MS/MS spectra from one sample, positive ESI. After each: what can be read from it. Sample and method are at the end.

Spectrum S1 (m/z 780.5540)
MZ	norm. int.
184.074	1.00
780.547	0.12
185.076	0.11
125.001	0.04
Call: Likely formula C44H78NO8P ([M+H]+, ion C44H79NO8P+). Class: Glycerophospholipids. (p = 0.99). Eluted at 6.6 min.
Fragment ions: 780.547 C44H79NO8P+ (precursor) | 184.074 C5H15NO4P+

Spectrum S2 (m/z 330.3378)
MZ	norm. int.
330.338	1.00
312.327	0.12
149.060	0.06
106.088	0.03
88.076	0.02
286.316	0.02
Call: The ion is C20H44NO2+. (p = 0.95). Eluted at 7.1 min.
Candidates for C20H40O2 [M+NH4]+, with the chance of each: eicosanoate, CCCCCCCCCCCCCCCCCCCC(=O)O 30% | not listed 70%
Fragment ions: 330.338 C20H44NO2+ (precursor) | 312.327 C20H42NO+ loss of H2O | 88.076 C4H10NO+

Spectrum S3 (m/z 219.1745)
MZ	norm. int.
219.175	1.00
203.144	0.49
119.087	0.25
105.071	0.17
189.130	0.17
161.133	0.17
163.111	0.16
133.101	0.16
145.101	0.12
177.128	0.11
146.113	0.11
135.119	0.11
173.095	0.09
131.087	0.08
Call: The ion is C15H23O+. (p = 1.00). Eluted at 7.3 min.
Candidates for C15H22O [M+H]+, with the chance of each: 4,7,7,11-tetramethyltricyclo[6.3.0.01,5]undec-4-en-3-one, CC1=C2CC(C)(C)C3CCC(C)C23CC1=O 8% | Suberosenone, C=C1C(=O)CC2C3CCC(C)C12CC3(C)C 7% | not listed 85%
Fragment ions: 219.175 C15H23O+ (precursor) | 203.144 C14H19O+ loss of CH4 | 177.128 C12H17O+ loss of C3H6 | 163.111 C11H15O+ loss of C4H8 | 161.133 C12H17+ loss of C3H6O | 145.101 C11H13+ loss of C4H10O | 133.101 C10H13+ loss of C5H10O

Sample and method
Acquired on: maXis
Method: C18 RP-UHPLC positive maXis
Run type: blank
Title: GFOP - Food - Plate16 fruit/veg
